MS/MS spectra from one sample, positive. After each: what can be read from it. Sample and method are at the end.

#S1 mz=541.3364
55.055 | 13 <C4H7+>
57.070 | 49 <C4H9+>
59.049 | 25 <C3H7O+>
67.054 | 35 <C5H7+>
71.086 | 68 <C5H11+>
79.054 | 7 <C6H7+>
81.070 | 15 <C6H9+>
83.085 | 19 <C6H11+>
87.044 | 15 <C4H7O2+>
89.060 | 100 <C4H9O2+>
93.070 | 10 <C7H9+>
95.085 | 15 <C7H11+>
97.101 | 45 <C7H13+>
107.085 | 19 <C8H11+>
109.101 | 49 <C8H13+>
119.085 | 8 <C9H11+>
125.096 | 69 <C8H13O+>
127.112 | 13 <C8H15O+>
133.086 | 62 <C6H13O3+>
135.080 | 8 <C9H11O+>
143.107 | 11 <C8H15O2+>
153.091 | 14 <C9H13O2+>
155.143 | 22 <C10H19O+>
171.102 | 8 <C9H15O3+>
171.138 | 16 <C10H19O2+>
173.117 | 15 <C9H17O3+>
177.112 | 19 <C8H17O4+>
183.174 | 22 <C12H23O+>
185.153 | 65 <C11H21O2+>
189.112 | 70 <C9H17O4+>
227.127 | 36 <C12H19O4+>
353.233 | 12 <C20H33O5+>
369.227 | 36 <C20H33O6+>
399.237 | 22 <C21H35O7+>
523.325 | 8 <C29H47O8+>
541.340 | 47 <precursor>
ID: Best ion formula, uncertain: C29H49O9+. Elutes at 364 s.

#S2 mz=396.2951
57.070 | 18 <C4H9+>
59.049 | 7 <C3H7O+>
71.086 | 31 <C5H11+>
85.101 | 4 <C6H13+>
87.044 | 13 <C4H7O2+>
89.060 | 34 <C4H9O2+>
95.085 | 4 <C7H11+>
103.039 | 100 <C4H7O3+>
121.086 | 8 <C5H13O3+>
131.070 | 7 <C6H11O3+>
133.086 | 25 <C6H13O3+>
177.112 | 5 <C8H17O4+>
191.091 | 4 <C8H15O5+>
197.201 | 5
207.122 | 8 <C9H19O5+>
229.180 | 26
235.117 | 5
253.128 | 4 <C10H21O7+>
379.269 | 20 <C19H39O7+>
ID: Ion C19H42NO7+, likely [M+NH4]+ of C19H38O7; structure open. Elutes at 365 s.
Possible structures for C19H38O7 [M+NH4]+ (probability): 2-[2-[2-[2-(2-nonoxyethoxy)ethoxy]ethoxy]ethoxy]acetic acid, CCCCCCCCCOCCOCCOCCOCCOCC(=O)O (in silico) 0.21 | something else 0.79

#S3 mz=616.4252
57.070 | 29 <C4H9+>
59.049 | 14 <C3H7O+>
71.086 | 64 <C5H11+>
73.065 | 8 <C4H9O+>
85.101 | 26 <C6H13+>
87.044 | 31 <C4H7O2+>
89.060 | 100 <C4H9O2+>
103.039 | 93 <C4H7O3+>
103.075 | 15 <C5H11O2+>
117.091 | 10 <C6H13O2+>
121.086 | 5 <C5H13O3+>
127.148 | 5 <C9H19+>
130.086 | 4
131.070 | 12 <C6H11O3+>
133.086 | 54 <C6H13O3+>
147.065 | 14 <C6H11O4+>
163.096 | 5 <C7H15O4+>
171.174 | 7 <C11H23O+>
175.096 | 5 <C8H15O4+>
177.112 | 18 <C8H17O4+>
191.091 | 13 <C8H15O5+>
207.122 | 6 <C9H19O5+>
215.200 | 15 <C13H27O2+>
235.117 | 12 <C10H19O6+>
259.226 | 9 <C15H31O3+>
273.206 | 5 <C15H29O4+>
279.144 | 4 <C12H23O7+>
599.401 | 7 <C29H59O12+>
616.430 | 11 <precursor>
ID: Ion C29H62NO12+, likely [M+NH4]+ of C29H58O12; structure open. Likely class: Carboxylic acids and derivatives. Elutes at 372 s.
Possible structures for C29H58O12 [M+NH4]+ (probability): CCCCCCCCCOCCOCCOCCOCCOCCOCCOCCOCCOCCOCC(=O)O 0.49 | CCCCCCCCCOCCOCCOC(=O)COCCOCCOCCOCCOCCOCCOCCO (in silico) 0.04 | something else 0.47

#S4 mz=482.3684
57.070 | 7 <C4H9+>
59.049 | 5 <C3H7O+>
71.086 | 13 <C5H11+>
83.049 | 23 <C5H7O+>
85.101 | 6 <C6H13+>
87.044 | 8 <C4H7O2+>
89.060 | 19 <C4H9O2+>
101.060 | 100 <C5H9O2+>
133.086 | 10 <C6H13O3+>
185.153 | 10 <C11H21O2+>
239.148 | 5 <C10H23O6+>
365.289 | 16 <C19H41O6+>
ID: C24H52NO8+ fits the precursor and fragments; [M+NH4]+ of C24H48O8. Structure not assigned. Elutes at 377 s.

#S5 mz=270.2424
55.054 | 11 <C4H7+>
57.070 | 32 <C4H9+>
67.054 | 34 <C5H7+>
69.070 | 35 <C5H9+>
71.086 | 22 <C5H11+>
81.070 | 77 <C6H9+>
83.085 | 30 <C6H11+>
85.101 | 24 <C6H13+>
93.070 | 13 <C7H9+>
95.085 | 100 <C7H11+>
97.101 | 28 <C7H13+>
99.080 | 12 <C6H11O+>
107.086 | 14 <C8H11+>
109.101 | 64 <C8H13+>
111.117 | 18 <C8H15+>
113.096 | 39 <C7H13O+>
119.086 | 17 <C9H11+>
121.101 | 40 <C9H13+>
123.117 | 34 <C9H15+>
133.101 | 20 <C10H13+>
135.117 | 25 <C10H15+>
137.096 | 18 <C9H13O+>
137.132 | 19 <C10H17+>
141.127 | 11 <C9H17O+>
147.117 | 16 <C11H15+>
149.133 | 10
151.148 | 14 <C11H19+>
161.132 | 14
207.210 | 33 <C15H27+>
217.195 | 63 <C16H25+>
235.205 | 94 <C16H27O+>
242.247 | 42 <C15H32NO+>
251.201 | 33
252.204 | 14
253.216 | 23 <C16H29O2+>
270.242 | 42 <precursor>
ID: Ion formula C16H32NO2+; adduct and structure open. Elutes at 381 s.

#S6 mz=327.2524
55.055 | 13 <C4H7+>
57.034 | 13 <C3H5O+>
57.070 | 31 <C4H9+>
67.054 | 25 <C5H7+>
69.070 | 33 <C5H9+>
71.086 | 20 <C5H11+>
81.070 | 60 <C6H9+>
83.085 | 30 <C6H11+>
85.065 | 10 <C5H9O+>
85.101 | 12 <C6H13+>
89.060 | 25
93.070 | 11 <C7H9+>
95.085 | 77 <C7H11+>
97.101 | 29 <C7H13+>
99.080 | 8 <C6H11O+>
107.086 | 13 <C8H11+>
109.101 | 56 <C8H13+>
111.117 | 16 <C8H15+>
119.034 | 10 <C4H7O4+>
119.085 | 9 <C9H11+>
121.101 | 17 <C9H13+>
123.117 | 28 <C9H15+>
133.086 | 15
133.101 | 11 <C10H13+>
135.117 | 13 <C10H15+>
137.096 | 8 <C9H13O+>
137.132 | 14 <C10H17+>
147.117 | 10 <C11H15+>
161.132 | 10 <C12H17+>
207.210 | 10 <C15H27+>
217.195 | 14 <C16H25+>
235.205 | 13 <C16H27O+>
243.195 | 10 <C14H27O3+>
309.243 | 15 <C19H33O3+>
310.274 | 18
327.253 | 100 <precursor>
ID: Ion formula C19H35O4+; adduct and structure open. Elutes at 392 s.

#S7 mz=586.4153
57.070 | 24 <C4H9+>
59.049 | 5 <C3H7O+>
71.086 | 44 <C5H11+>
73.028 | 100 <C3H5O2+>
73.065 | 6 <C4H9O+>
85.101 | 16 <C6H13+>
87.044 | 5 <C4H7O2+>
89.060 | 55 <C4H9O2+>
117.091 | 6 <C6H13O2+>
133.086 | 27 <C6H13O3+>
171.174 | 5 <C11H23O+>
177.112 | 11 <C8H17O4+>
205.107 | 10 <C9H17O5+>
215.201 | 8 <C13H27O2+>
259.227 | 5 <C15H31O3+>
541.394 | 4 <C27H57O10+>
586.417 | 21 <precursor>
ID: Ion C28H60NO11+, likely [M+NH4]+ of C28H56O11; structure open. Likely class: Carboxylic acids and derivatives. Elutes at 401 s.

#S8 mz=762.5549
57.070 | 61 <C4H9+>
59.049 | 37 <C3H7O+>
71.086 | 100 <C5H11+>
87.044 | 9 <C4H7O2+>
89.060 | 45 <C4H9O2+>
113.132 | 6 <C8H17+>
117.091 | 11 <C6H13O2+>
133.086 | 35 <C6H13O3+>
171.174 | 16 <C11H23O+>
177.112 | 13 <C8H17O4+>
229.216 | 23 <C14H29O2+>
459.279 | 7 <C20H43O11+>
762.556 | 6 <precursor>
ID: Ion C37H80NO14+, likely [M+NH4]+ of C37H76O14; structure open. Likely class: Organooxygen compounds. Elutes at 404 s.
Possible structures for C37H76O14 [M+NH4]+ (probability): CCCCCCCCOCC(C)OCC(C)OCC(C)OCCOCCOCCOCCOCCOCCOCCOCCOCCOCCO (in silico) 0.19 | CCCCCCCCCCCOCCOCCOCCOCCOCCOCCOCCOCCOCCOCCOCCOCCOCCO 0.08 | something else 0.73

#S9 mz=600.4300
57.070 | 79 <C4H9+>
59.049 | 21 <C3H7O+>
69.070 | 5 <C5H9+>
71.086 | 95 <C5H11+>
73.065 | 7 <C4H9O+>
83.085 | 5 <C6H11+>
85.101 | 79 <C6H13+>
87.044 | 25 <C4H7O2+>
89.060 | 100 <C4H9O2+>
97.101 | 6 <C7H13+>
99.117 | 9 <C7H15+>
103.039 | 57 <C4H7O3+>
103.075 | 8 <C5H11O2+>
117.091 | 8 <C6H13O2+>
130.086 | 6
131.070 | 9 <C6H11O3+>
133.086 | 71 <C6H13O3+>
141.163 | 4 <C10H21+>
147.065 | 10 <C6H11O4+>
175.096 | 5 <C8H15O4+>
177.112 | 25 <C8H17O4+>
191.091 | 11 <C8H15O5+>
199.206 | 6 <C13H27O+>
221.138 | 5 <C10H21O5+>
235.117 | 7 <C10H19O6+>
385.206 | 10 <C16H33O10+>
415.253 | 5 <C18H39O10+>
583.444 | 9
ID: Ion C29H62NO11+, likely [M+NH4]+ of C29H58O11; structure open. Likely class: Carboxylic acids and derivatives. Elutes at 412 s.
Possible structures for C29H58O11 [M+NH4]+ (probability): CCCCCCCCCCOCCOCCOCCOCCOCCOCCOCCOCCOCC(=O)OC 0.08 | CCCCCCCCCCOCCOCCOCCOCCOCCOCCOCCOCCOCCC(=O)O 0.06 | something else 0.86

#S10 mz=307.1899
57.070 | 13 <C4H9+>
71.086 | 17 <C5H11+>
85.101 | 15 <C6H13+>
149.023 | 100 <C8H5O3+>
150.027 | 4
ID: Ion C18H27O4+, likely [M+H]+ of C18H26O4; structure open. Likely class: Benzene and substituted derivatives. Elutes at 416 s.
Possible structures for C18H26O4 [M+H]+ (probability): Monoisodecyl phthalate, CC(C)CCCCCCCOC(=O)c1ccccc1C(=O)O 0.11 | something else 0.89

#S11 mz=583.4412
57.070 | 63 <C4H9+>
59.049 | 44 <C3H7O+>
71.086 | 100 <C5H11+>
85.101 | 5 <C6H13+>
87.044 | 5 <C4H7O2+>
89.060 | 37 <C4H9O2+>
113.132 | 4 <C8H17+>
117.091 | 15 <C6H13O2+>
133.086 | 28 <C6H13O3+>
171.174 | 10 <C11H23O+>
177.112 | 5 <C8H17O4+>
213.185 | 24 <C13H25O2+>
229.216 | 16 <C14H29O2+>
239.149 | 6 <C10H23O6+>
ID: Ion formula C30H63O10+; adduct and structure open. Likely class: Organooxygen compounds. Elutes at 426 s.

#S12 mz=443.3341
55.055 | 1 <C4H7+>
57.070 | 2 <C4H9+>
59.049 | 1 <C3H7O+>
67.054 | 1 <C5H7+>
69.070 | 2 <C5H9+>
71.086 | 2 <C5H11+>
81.070 | 2 <C6H9+>
83.086 | 1 <C6H11+>
85.065 | 1 <C5H9O+>
85.101 | 1 <C6H13+>
89.060 | 1
93.070 | 1 <C7H9+>
95.085 | 2 <C7H11+>
97.065 | 2 <C6H9O+>
97.101 | 1 <C7H13+>
107.085 | 1 <C8H11+>
109.101 | 1 <C8H13+>
115.075 | 1 <C6H11O2+>
121.101 | 1 <C9H13+>
123.117 | 1 <C9H15+>
125.060 | 2 <C7H9O2+>
133.086 | 1
133.101 | 1 <C10H13+>
135.117 | 1 <C10H15+>
143.070 | 2 <C7H11O3+>
183.099 | 1 <C8H16NaO3+>
245.099 | 1 <C9H18NaO6+>
265.253 | 1
275.110 | 1
331.116 | 1
367.281 | 1 <C20H40NaO4+>
385.292 | 5 <C20H42NaO5+>
386.295 | 1
399.272 | 2 <C20H40NaO6+>
425.345 | 1
443.335 | 100 <precursor>
ID: Ion C23H48NaO6+, likely [M+Na]+ of C23H48O6; structure open. Likely class: Organooxygen compounds. Another ion of the same compound would help confirm this. Elutes at 434 s.

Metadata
Source given for the study: built environment
Mass spectrometer: Q Exactive
Sample metadata: material: metal surface swab; setting: office building; method: C18 positive ESI Q Exactive Plus; surface location: building_door_handle; extract: 50% ethanol
Dataset: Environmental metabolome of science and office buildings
Tags: built environment
Repository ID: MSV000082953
